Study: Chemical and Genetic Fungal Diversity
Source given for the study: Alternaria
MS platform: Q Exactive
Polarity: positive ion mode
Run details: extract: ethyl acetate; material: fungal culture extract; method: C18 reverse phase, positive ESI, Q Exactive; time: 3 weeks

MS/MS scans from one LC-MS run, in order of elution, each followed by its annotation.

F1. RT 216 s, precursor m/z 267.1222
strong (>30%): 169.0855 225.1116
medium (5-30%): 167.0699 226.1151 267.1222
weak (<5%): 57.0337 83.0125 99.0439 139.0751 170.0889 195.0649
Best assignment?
Ion C14H19O5+, likely [M+H]+ of C14H18O5; structure open.
Chance of each structure for C14H18O5 [M+H]+: CC(=O)C(C)C(=O)C(C)c1oc(=O)c(C)c(O)c1C (in silico) 11%; not listed 89%
Annotated peaks: m/z 57.0337 C3H5O+; m/z 139.0751 C8H11O2+ (loss of C6H8O3); m/z 167.0699 C9H11O3+ (loss of C5H8O2); m/z 169.0855 C9H13O3+ (loss of C5H6O2); m/z 195.0649 C10H11O4+ (loss of C4H8O); m/z 225.1116 C12H17O4+ (loss of C2H2O); m/z 267.1222 precursor

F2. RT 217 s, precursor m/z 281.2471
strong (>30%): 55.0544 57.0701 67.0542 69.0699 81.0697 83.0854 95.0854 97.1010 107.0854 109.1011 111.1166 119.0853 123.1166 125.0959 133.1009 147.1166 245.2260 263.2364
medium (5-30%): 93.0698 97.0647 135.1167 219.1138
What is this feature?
Ion formula C18H33O2+; adduct and structure open.
Annotated peaks: m/z 55.0544 C4H7+; m/z 57.0701 C4H9+; m/z 67.0542 C5H7+; m/z 69.0699 C5H9+; m/z 81.0697 C6H9+; m/z 83.0854 C6H11+ (loss of C12H22O2); m/z 93.0698 C7H9+ (loss of C11H24O2); m/z 95.0854 C7H11+ (loss of C11H22O2); m/z 97.0647 C6H9O+ (loss of C12H24O); m/z 97.1010 C7H13+ (loss of C11H20O2); m/z 107.0854 C8H11+ (loss of C10H22O2); m/z 109.1011 C8H13+ (loss of C10H20O2); m/z 111.1166 C8H15+ (loss of C10H18O2); m/z 119.0853 C9H11+ (loss of C9H22O2); m/z 123.1166 C9H15+ (loss of C9H18O2); m/z 125.0959 C8H13O+ (loss of C10H20O); m/z 133.1009 C10H13+ (loss of C8H20O2); m/z 135.1167 C10H15+ (loss of C8H18O2); m/z 147.1166 C11H15+ (loss of C7H18O2); m/z 245.2260 C18H29+ (loss of 2 H2O); m/z 263.2364 C18H31O+ (loss of H2O)

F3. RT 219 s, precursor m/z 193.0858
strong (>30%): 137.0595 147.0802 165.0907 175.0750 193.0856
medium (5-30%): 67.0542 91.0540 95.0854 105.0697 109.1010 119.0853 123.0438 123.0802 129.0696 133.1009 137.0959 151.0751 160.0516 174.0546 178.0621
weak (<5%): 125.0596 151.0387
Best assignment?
Ion formula C11H13O3+; adduct and structure open.
Annotated peaks: m/z 67.0542 C5H7+ (loss of C6H6O3); m/z 91.0540 C7H7+ (loss of C4H6O3); m/z 95.0854 C7H11+ (loss of C4H2O3); m/z 105.0697 C8H9+ (loss of C3H4O3); m/z 109.1010 C8H13+ (loss of C3O3); m/z 119.0853 C9H11+ (loss of C2H2O3); m/z 123.0438 C7H7O2+ (loss of C4H6O); m/z 123.0802 C8H11O+ (loss of C3H2O2); m/z 125.0596 C7H9O2+ (loss of C4H4O); m/z 129.0696 C10H9+ (loss of CH2O2 + H2O); m/z 137.0595 C8H9O2+ (loss of C3H4O); m/z 137.0959 C9H13O+ (loss of C2O2); m/z 147.0802 C10H11O+ (loss of CH2O2); m/z 151.0387 C8H7O3+ (loss of C3H6); m/z 151.0751 C9H11O2+ (loss of C2H2O); m/z 165.0907 C10H13O2+ (loss of CO); m/z 175.0750 C11H11O2+ (loss of H2O); m/z 178.0621 C10H10O3+•; m/z 193.0856 precursor

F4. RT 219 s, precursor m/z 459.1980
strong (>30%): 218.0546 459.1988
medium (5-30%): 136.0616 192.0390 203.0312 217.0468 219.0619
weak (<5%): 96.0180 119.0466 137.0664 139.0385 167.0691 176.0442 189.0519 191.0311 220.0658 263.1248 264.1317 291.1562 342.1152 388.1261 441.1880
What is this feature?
Ion C23H32NaO8+, likely [M+Na]+ of C23H32O8; structure open.
Annotated peaks: m/z 119.0466 C6H8NaO+; m/z 189.0519 C9H10NaO3+; m/z 191.0311 C8H8NaO4+; m/z 192.0390 C8H9NaO4+•; m/z 203.0312 C9H8NaO4+; m/z 217.0468 C10H10NaO4+; m/z 218.0546 C10H11NaO4+•; m/z 219.0619 C10H12NaO4+; m/z 291.1562 C15H24NaO4+ (loss of C8H8O4); m/z 459.1988 precursor

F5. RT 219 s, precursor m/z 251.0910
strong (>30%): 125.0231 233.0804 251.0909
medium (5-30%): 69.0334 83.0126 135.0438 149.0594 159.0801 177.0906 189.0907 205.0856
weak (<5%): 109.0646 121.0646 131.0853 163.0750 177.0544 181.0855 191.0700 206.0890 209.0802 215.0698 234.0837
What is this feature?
Ion formula C13H15O5+; adduct and structure open.
Annotated peaks: m/z 69.0334 C4H5O+ (loss of C9H10O4); m/z 83.0126 C4H3O2+ (loss of C9H12O3); m/z 109.0646 C7H9O+ (loss of C6H6O4); m/z 121.0646 C8H9O+ (loss of C5H6O4); m/z 125.0231 C6H5O3+ (loss of C7H10O2); m/z 131.0853 C10H11+ (loss of C3H4O5); m/z 135.0438 C8H7O2+ (loss of C5H8O3); m/z 149.0594 C9H9O2+ (loss of C4H6O3); m/z 159.0801 C11H11O+ (loss of C2H4O4); m/z 163.0750 C10H11O2+ (loss of C3H4O3); m/z 177.0544 C10H9O3+ (loss of C3H6O2); m/z 177.0906 C11H13O2+ (loss of C2H2O3); m/z 181.0855 C10H13O3+ (loss of C3H2O2); m/z 189.0907 C12H13O2+ (loss of CH2O3); m/z 191.0700 C11H11O3+ (loss of C2H4O2); m/z 205.0856 C12H13O3+ (loss of CH2O2); m/z 209.0802 C11H13O4+ (loss of C2H2O); m/z 215.0698 C13H11O3+ (loss of 2 H2O); m/z 233.0804 C13H13O4+ (loss of H2O); m/z 251.0909 precursor

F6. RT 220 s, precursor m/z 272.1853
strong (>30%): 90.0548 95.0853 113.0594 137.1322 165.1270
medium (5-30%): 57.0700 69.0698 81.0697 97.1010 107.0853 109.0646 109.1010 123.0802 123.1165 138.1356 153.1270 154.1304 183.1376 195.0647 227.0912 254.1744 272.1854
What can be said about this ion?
Ion formula C14H26NO4+; adduct and structure open.
Annotated peaks: m/z 57.0700 C4H9+; m/z 69.0698 C5H9+; m/z 81.0697 C6H9+ (loss of C8H17NO4); m/z 90.0548 C3H8NO2+ (loss of C11H18O2); m/z 95.0853 C7H11+ (loss of C7H15NO4); m/z 97.1010 C7H13+ (loss of C7H13NO4); m/z 107.0853 C8H11+ (loss of C6H15NO4); m/z 109.0646 C7H9O+ (loss of C7H17NO3); m/z 109.1010 C8H13+ (loss of C6H13NO4); m/z 113.0594 C6H9O2+ (loss of C8H17NO2); m/z 123.0802 C8H11O+ (loss of C6H15NO3); m/z 123.1165 C9H15+ (loss of C5H11NO4); m/z 137.1322 C10H17+ (loss of C4H9NO4); m/z 153.1270 C10H17O+ (loss of C4H9NO3); m/z 165.1270 C11H17O+ (loss of C3H9NO3); m/z 183.1376 C11H19O2+ (loss of C3H7NO2); m/z 254.1744 C14H24NO3+ (loss of H2O); m/z 272.1854 precursor

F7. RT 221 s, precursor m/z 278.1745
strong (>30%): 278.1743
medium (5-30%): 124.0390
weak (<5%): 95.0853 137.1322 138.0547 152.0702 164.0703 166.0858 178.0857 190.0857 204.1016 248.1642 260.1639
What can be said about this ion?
Ion C16H24NO3+, likely [M+H]+ of C16H23NO3; structure open.
Annotated peaks: m/z 95.0853 C7H11+ (loss of C9H13NO3); m/z 124.0390 C6H6NO2+ (loss of C10H18O); m/z 137.1322 C10H17+ (loss of C6H7NO3); m/z 138.0547 C7H8NO2+ (loss of C9H16O); m/z 152.0702 C8H10NO2+ (loss of C8H14O); m/z 164.0703 C9H10NO2+ (loss of C7H14O); m/z 166.0858 C9H12NO2+ (loss of C7H12O); m/z 178.0857 C10H12NO2+ (loss of C6H12O); m/z 190.0857 C11H12NO2+ (loss of C5H12O); m/z 204.1016 C12H14NO2+ (loss of C4H10O); m/z 248.1642 C15H22NO2+ (loss of CH2O); m/z 260.1639 C16H22NO2+ (loss of H2O); m/z 278.1743 precursor

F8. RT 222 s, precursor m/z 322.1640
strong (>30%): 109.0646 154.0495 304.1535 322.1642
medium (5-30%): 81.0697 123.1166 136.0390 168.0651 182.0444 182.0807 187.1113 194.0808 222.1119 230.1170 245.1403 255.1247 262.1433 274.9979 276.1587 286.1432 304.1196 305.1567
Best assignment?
Ion C17H24NO5+, likely [M+H]+ of C17H23NO5; structure open.
Annotated peaks: m/z 81.0697 C6H9+; m/z 109.0646 C7H9O+; m/z 123.1166 C9H15+ (loss of C8H9NO5); m/z 136.0390 C7H6NO2+ (loss of C10H18O3); m/z 154.0495 C7H8NO3+ (loss of C10H16O2); m/z 168.0651 C8H10NO3+ (loss of C9H14O2); m/z 182.0444 C8H8NO4+ (loss of C9H16O); m/z 182.0807 C9H12NO3+ (loss of C8H12O2); m/z 187.1113 C13H15O+ (loss of C4H9NO4); m/z 194.0808 C10H12NO3+ (loss of C7H12O2); m/z 222.1119 C12H16NO3+ (loss of C5H8O2); m/z 230.1170 C14H16NO2+ (loss of C3H8O3); m/z 262.1433 C15H20NO3+ (loss of C2H4O2); m/z 276.1587 C16H22NO3+ (loss of CH2O2); m/z 286.1432 C17H20NO3+ (loss of 2 H2O); m/z 304.1535 C17H22NO4+ (loss of H2O); m/z 322.1642 precursor
